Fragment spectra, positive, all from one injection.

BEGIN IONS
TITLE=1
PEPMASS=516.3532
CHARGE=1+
87.0442 6 C4H7O2+
89.0599 3
93.0700 2
103.0390 1
117.0548 100 C5H9O3+
121.0649 13 C8H9O+
131.0704 3
133.0860 3
135.0806 3
147.0806 5 C10H11O+
149.0963 2
161.0811 10 C7H13O4+
165.0913 12 C10H13O2+
209.1174 4 C12H17O3+
233.1904 11 C16H25O+
241.1436 2
249.1335 2
277.2167 16 C18H29O2+
321.2428 2
387.2021 5 C19H31O8+
405.2126 2
516.3552 14 C27H50NO8+ (precursor)
END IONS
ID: Likely formula C27H46O8 ([M+NH4]+, ion C27H50NO8+). Likely class: Benzene and substituted derivatives. Eluted at 644 s.
Ranked candidates for C27H46O8 [M+NH4]+: COC(=O)COCCOCCOCCOCCOCCOc1ccc(C(C)(C)CC(C)(C)C)cc1 (in silico): 0.23 | something else: 0.77

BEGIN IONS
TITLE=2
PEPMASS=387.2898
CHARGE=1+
81.0689 14
93.0687 13
95.0843 18
107.0842 19
109.0999 13
119.0842 14
121.1013 17 C9H13+
133.1013 18 C10H13+
135.1169 13 C10H15+
145.1013 18 C11H13+
147.1169 18 C11H15+
159.1170 23 C12H15+
161.1326 14 C12H17+
199.1483 15 C15H19+
213.1640 31 C16H21+
227.1797 21 C17H23+
241.1945 13 C18H25+
319.2422 29 C24H31+ (CH8O3 lost)
337.2529 93 C24H33O+ (CH6O2 lost)
355.2639 100 C24H35O2+ (CH4O lost)
369.2794 85 C25H37O2+ (H2O lost)
387.2910 31 C25H39O3+ (precursor)
END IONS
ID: Composition C25H39O3+; not identified further. Eluted at 644 s.

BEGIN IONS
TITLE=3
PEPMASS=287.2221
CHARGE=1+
81.0701 58 C6H9+
93.0700 18 C7H9+
95.0856 85 C7H11+
105.0700 10 C8H9+
107.0857 41 C8H11+
109.1013 83 C8H13+
111.0805 9 C7H11O+
121.1013 19 C9H13+
127.0755 10 C7H11O2+
131.0857 19 C10H11+
145.1014 25 C11H13+
147.1169 10 C11H15+
149.0963 9 C10H13O+
159.1171 9
161.1327 16
163.1483 46
177.1640 30 C13H21+
187.1484 100 C14H19+
205.1590 63 C14H21O+ (C2H10O3 lost)
223.1697 63 C14H23O2+ (C2H8O2 lost)
237.1851 12 C15H25O2+ (CH6O2 lost)
273.2064 54 C15H29O4+ (CH2 lost)
END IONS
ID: Likely formula C16H30O4 ([M+H]+, ion C16H31O4+). Likely class: Fatty Acyls. Eluted at 646 s.

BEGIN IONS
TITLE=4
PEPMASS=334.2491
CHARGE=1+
75.0444 17 C3H7O2+
79.0545 1
81.0702 18 C6H9+
83.0858 2
95.0857 19 C7H11+
111.1170 12 C8H15+
120.0558 2
134.0714 100 C7H8N3+
137.1326 5 C10H17+
143.1432 8 C9H19O+
148.0871 3
169.1589 14 C11H21O+
274.2170 2
302.2226 1
334.2495 23 C19H32N3O2+ (precursor)
END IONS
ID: Ion formula probably C19H32N3O2+. Eluted at 648 s.

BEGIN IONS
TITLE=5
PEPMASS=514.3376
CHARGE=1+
81.0702 1
85.1014 12 C6H13+
95.0857 2
107.0858 1
117.0548 100 C5H9O3+
119.0495 2
119.0856 2
121.1015 1
147.0806 21 C10H11O+
161.0811 8 C7H13O4+
177.0912 3
237.1125 16 C13H17O4+
273.2216 5 C19H29O+
363.2537 17 C22H35O4+
514.3376 2 C27H48NO8+ (precursor)
END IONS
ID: Likely formula C27H44O8 ([M+NH4]+, ion C27H48NO8+). Eluted at 658 s.

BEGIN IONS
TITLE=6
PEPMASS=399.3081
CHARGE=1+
81.0701 1 C6H9+
85.1014 1 C6H13+
95.0856 1 C7H11+
109.1013 1 C8H13+
117.0547 11 C5H9O3+
118.0580 3
121.0649 1 C8H9O+
121.1013 1 C9H13+
149.0962 1 C10H13O+
150.0997 1
177.0917 1
178.0947 1
199.0732 1
255.1228 2
256.1263 3
367.2661 1
399.3087 100 C21H44NaO5+ (precursor)
END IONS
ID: Likely formula C21H44O5 ([M+Na]+, ion C21H44NaO5+). Likely class: Organooxygen compounds. Another ion of the same compound would help confirm this. Eluted at 658 s.

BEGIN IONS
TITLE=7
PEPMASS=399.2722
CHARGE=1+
85.1014 10 C6H13+
86.1047 4
87.0442 1
105.0700 2
117.0548 75 C5H9O3+
118.0581 22
121.0649 4 C8H9O+
122.0683 2
133.0650 4 C9H9O+
134.0683 2
135.0806 2
136.0840 1
149.0600 1
149.0963 6 C10H13O+
150.0997 5
165.0913 2
166.0945 1
177.0912 6 C11H13O2+
178.0946 6
255.1230 14
256.1264 19
399.2713 100 C20H40NaO6+ (precursor)
END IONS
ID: Likely formula C20H40O6 ([M+Na]+, ion C20H40NaO6+). Another ion of the same compound would help confirm this. Eluted at 660 s.

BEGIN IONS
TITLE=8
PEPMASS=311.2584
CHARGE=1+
79.0546 18 C6H7+
81.0702 66 C6H9+
83.0858 36 C6H11+
93.0701 38 C7H9+
95.0857 75 C7H11+
97.1014 18 C7H13+
107.0857 40 C8H11+
109.1014 50 C8H13+
121.1014 46 C9H13+
123.1170 28 C9H15+
135.1170 52 C10H15+
137.1327 22 C10H17+
141.1276 12 C9H17O+
149.0965 13 C10H13O+
149.1328 22 C11H17+
153.1277 73 C10H17O+
183.1384 15 C11H19O2+
233.2269 27 C17H29+ (C2H6O3 lost)
243.2115 20 C18H27+ (CH8O3 lost)
251.2375 14 C17H31O+ (C2H4O2 lost)
261.2219 34 C18H29O+ (CH6O2 lost)
279.2325 100 C18H31O2+ (CH4O lost)
END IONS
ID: Composition C19H35O3+; not identified further. May be an in-source fragment. Eluted at 668 s.

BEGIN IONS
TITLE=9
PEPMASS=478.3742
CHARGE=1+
81.0701 27 C6H9+
83.0859 19 C6H11+
85.0651 14 C5H9O+
89.0599 27
93.0701 22 C7H9+
95.0493 16 C6H7O+
95.0857 40 C7H11+
97.1012 18 C7H13+
105.0700 20 C8H9+
107.0857 25 C8H11+
109.1014 29 C8H13+
117.0548 100 C5H9O3+
117.0913 23 C6H13O2+
119.0857 23 C9H11+
121.1012 18 C9H13+
123.1169 16 C9H15+
131.0705 31 C6H11O3+
133.1013 22 C10H13+
135.1174 16 C10H15+
145.1013 19 C11H13+
147.1170 20 C11H15+
159.1167 17 C12H15+
END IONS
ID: Composition C25H52NO7+; not identified further. Another ion of the same compound would help confirm this. Eluted at 669 s.

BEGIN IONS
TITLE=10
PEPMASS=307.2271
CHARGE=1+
81.0702 13 C6H9+
91.0543 8 C7H7+
93.0700 10 C7H9+
95.0493 27 C6H7O+
95.0857 19 C7H11+
99.0806 14 C6H11O+
105.0701 7 C8H9+
107.0857 11 C8H11+
109.1014 12 C8H13+
119.0858 11 C9H11+
121.1013 9 C9H13+
133.1013 9 C10H13+
137.0963 8 C9H13O+
145.1014 10 C11H13+
149.0963 8 C10H13O+
151.1120 100 C10H15O+
159.1170 10 C12H15+
163.1120 14 C11H15O+
165.1276 12 C11H17O+
177.1277 17 C12H17O+
275.2011 32 C18H27O2+ (CH4O lost)
307.2297 31 C19H31O3+ (precursor)
END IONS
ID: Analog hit: FA 18:3;O2 | [M+H-H2O]+ | delta +14.0157 | +CH2. That gives C19H31O3+. Treat the relationship as a lead only. Eluted at 669 s.

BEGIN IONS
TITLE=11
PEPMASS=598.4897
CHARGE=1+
83.0859 14 C6H11+
85.1014 6 C6H13+
89.0599 9
95.0857 5 C7H11+
97.1014 22 C7H13+
99.0807 7 C6H11O+
101.0600 5 C5H9O2+
101.0963 21 C6H13O+
103.0756 14 C5H11O2+
111.1171 13 C8H15+
113.1327 34 C8H17+
115.0757 14 C6H11O2+
117.0913 100 C6H13O2+
133.0862 7
159.1382 5 C9H19O2+
161.1176 7 C8H17O3+
171.1747 21 C11H23O+
175.1332 12 C9H19O3+
229.2168 22 C14H29O2+
233.1748 9 C12H25O4+
287.2590 7 C17H35O3+
581.4638 5 C31H65O9+ (NH3 lost)
END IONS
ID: Likely formula C31H64O9 ([M+NH4]+, ion C31H68NO9+). Eluted at 680 s.

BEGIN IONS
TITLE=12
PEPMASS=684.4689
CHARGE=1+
107.0857 42 C8H11+
109.0650 10 C7H9O+
109.1014 13 C8H13+
121.0650 31 C8H9O+
123.0806 15 C8H11O+
125.0964 100 C8H13O+
137.0964 21 C9H13O+
149.0965 35 C10H13O+
165.0914 14 C10H13O2+
167.1071 14 C10H15O2+
189.1277 13 C13H17O+
217.1230 13 C14H17O2+
235.1334 57 C14H19O3+
261.1855 16 C17H25O2+
279.1961 13 C17H27O3+
319.2264 10 C20H31O3+
415.2855 10
461.3284 27
549.3585 10
567.3692 27 C35H51O6+
585.3798 63 C35H53O7+ (C2H13NO3 lost)
603.3908 17 C35H55O8+ (C2H11NO2 lost)
END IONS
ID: Likely formula C37H62O10 ([M+NH4]+, ion C37H66NO10+). Eluted at 680 s.

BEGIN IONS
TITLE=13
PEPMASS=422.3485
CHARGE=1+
83.0859 3
85.1015 50 C6H13+
87.0443 6 C4H7O2+
89.0600 14
91.0392 3
97.1015 3
99.1171 6 C7H15+
103.0392 3
103.0755 2
117.0549 100 C5H9O3+
117.0913 12 C6H13O2+
131.0706 11 C6H11O3+
133.0862 4
135.0655 2
141.1641 7 C10H21+
149.0812 3
161.0813 3
163.0969 9 C7H15O4+
191.0916 3
195.1230 3
207.1233 2
223.1182 24 C9H19O6+
END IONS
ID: Likely formula C22H44O6 ([M+NH4]+, ion C22H48NO6+). Eluted at 681 s.
Ranked candidates for C22H44O6 [M+NH4]+: methyl 2-[2-[2-(2-tridecoxyethoxy)ethoxy]ethoxy]acetate, CCCCCCCCCCCCCOCCOCCOCCOCC(=O)OC: 0.28 | something else: 0.72

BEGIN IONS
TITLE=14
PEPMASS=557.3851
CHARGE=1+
81.0702 3
83.0858 4
93.0701 3
95.0858 3
107.0858 17 C8H11+
109.1015 4
121.0652 3
121.1015 4
123.0807 4
125.0964 38 C8H13O+
133.1016 2
137.0964 100 C9H13O+
139.1118 2
149.0965 15 C10H13O+
167.1071 4 C10H15O2+
185.0965 9 C13H13O+
187.1122 3
261.1855 8 C17H25O2+
273.1861 3
279.1960 6 C17H27O3+
397.2751 3
521.3623 2
END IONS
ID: Composition C34H53O6+; not identified further. Eluted at 685 s.

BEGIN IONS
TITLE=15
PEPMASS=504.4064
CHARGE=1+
81.0702 83 C6H9+
89.0599 37
93.0702 64 C7H9+
95.0857 89 C7H11+
99.0806 60 C6H11O+
105.0702 58 C8H9+
107.0858 98 C8H11+
109.1015 99 C8H13+
119.0859 71 C9H11+
121.1015 73 C9H13+
123.1171 35 C9H15+
125.0964 48 C8H13O+
133.1015 76 C10H13+
135.1171 49 C10H15+
145.1014 59 C11H13+
147.1172 100 C11H15+
149.0965 44 C10H13O+
157.1015 44 C12H13+
159.1172 52 C12H15+
161.1328 40 C12H17+
173.1330 37 C13H17+
207.1593 56 C10H23O4+
END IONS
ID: Likely formula C31H50O4 ([M+NH4]+, ion C31H54NO4+). Eluted at 685 s.

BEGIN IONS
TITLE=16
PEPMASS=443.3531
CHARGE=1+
81.0702 30 C6H9+
83.0859 100 C6H11+
93.0701 26 C7H9+
95.0858 39 C7H11+
97.1014 17 C7H13+
105.0700 16 C8H9+
107.0858 21 C8H11+
109.1015 24 C8H13+
119.0859 18 C9H11+
121.1016 19 C9H13+
123.1171 15 C9H15+
131.0858 16 C10H11+
133.1013 14 C10H13+
135.1172 14 C10H15+
145.1013 12 C11H13+
147.1171 12 C11H15+
165.0919 12 C10H13O2+
177.1277 20 C12H17O+
179.1070 14 C11H15O2+
269.1905 15 C19H25O+
407.3323 60 C29H43O+ (2 H2O lost)
425.3435 66
END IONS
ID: Composition C29H47O3+; not identified further. Eluted at 690 s.
Ranked candidates for C29H46O3 [M+H]+: 7-dehydroporiferasterol peroxide, CCC(C=CC(C)C1CCC2C1(C)CCC1C23C=CC2(CC(O)CCC12C)OO3)C(C)C: 0.10 | something else: 0.90

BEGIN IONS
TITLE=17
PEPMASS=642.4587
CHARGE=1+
89.0600 35
95.0857 12 C7H11+
107.0858 40 C8H11+
109.1014 16 C8H13+
121.0651 42 C8H9O+
123.0807 12 C8H11O+
125.0964 100 C8H13O+
133.0863 23
137.0964 45 C9H13O+
149.0965 36 C10H13O+
167.1071 18 C10H15O2+
207.1384 15 C13H19O2+
261.1857 24 C17H25O2+
279.1961 35 C17H27O3+
403.2852 13
421.2960 35 C25H41O5+
461.3267 40
471.3128 11
489.3228 12
539.3745 14 C34H51O5+
557.3847 46 C34H53O6+ (CH11NO3 lost)
575.3956 33 C34H55O7+ (CH9NO2 lost)
END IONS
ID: Likely formula C35H60O9 ([M+NH4]+, ion C35H64NO9+). Eluted at 691 s.

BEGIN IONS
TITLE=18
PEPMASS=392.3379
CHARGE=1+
83.0860 1
85.1015 7 C6H13+
87.0443 8 C4H7O2+
89.0600 6
97.1015 1
103.0393 3
103.0756 5 C5H11O2+
107.0705 5 C4H11O3+
117.0549 100 C5H9O3+
119.0706 4 C5H11O3+
147.0654 3
149.0237 11
150.0269 6
151.0970 2
167.0346 1
179.0918 21 C7H15O5+
351.2712 1
375.3105 2
END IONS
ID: Likely formula C21H42O5 ([M+NH4]+, ion C21H46NO5+). Eluted at 695 s.
Ranked candidates for C21H42O5 [M+NH4]+: CCCCCCCCCCCCCCOCCOCCOCC(=O)OC (in silico): 0.17 | something else: 0.83

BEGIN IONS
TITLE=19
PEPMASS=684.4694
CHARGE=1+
81.0703 28 C6H9+
95.0859 29 C7H11+
107.0858 61 C8H11+
109.1013 29 C8H13+
119.0859 24 C9H11+
121.0651 38 C8H9O+
121.1014 22 C9H13+
123.0806 37 C8H11O+
125.0601 31 C7H9O2+
125.0964 100 C8H13O+
137.0964 41 C9H13O+
145.1225 41 C8H17O2+
149.0964 45 C10H13O+
161.0964 22 C11H13O+
167.1068 36 C10H15O2+
189.1277 25 C13H17O+
217.1228 22 C14H17O2+
249.1482 23 C15H21O3+
279.1963 27 C17H27O3+
319.2281 25 C20H31O3+
461.3271 68 C28H45O5+
631.4205 28 C37H59O8+ (2 H2O + NH3 lost)
END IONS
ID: Likely formula C37H62O10 ([M+NH4]+, ion C37H66NO10+). Eluted at 700 s.

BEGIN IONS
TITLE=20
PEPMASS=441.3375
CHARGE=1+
81.0702 42 C6H9+
83.0858 51 C6H11+
93.0701 85 C7H9+
95.0857 100 C7H11+
105.0702 24 C8H9+
107.0858 37 C8H11+
109.1015 55 C8H13+
119.0860 27 C9H11+
121.1014 34 C9H13+
123.1168 19 C9H15+
133.1017 21 C10H13+
135.1171 30 C10H15+
137.0964 47 C9H13O+
145.1014 17 C11H13+
147.1171 22 C11H15+
149.0968 19 C10H13O+
149.1325 25 C11H17+
159.1171 21 C12H15+
161.1331 18 C12H17+
327.2328 28 C22H31O2+
423.3256 69 C29H43O2+ (H2O lost)
441.3366 73 C29H45O3+ (precursor)
END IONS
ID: Ion formula probably C29H45O3+. Eluted at 701 s.

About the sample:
Source given for the study: environmental samples
Acquired on: Q Exactive
Sample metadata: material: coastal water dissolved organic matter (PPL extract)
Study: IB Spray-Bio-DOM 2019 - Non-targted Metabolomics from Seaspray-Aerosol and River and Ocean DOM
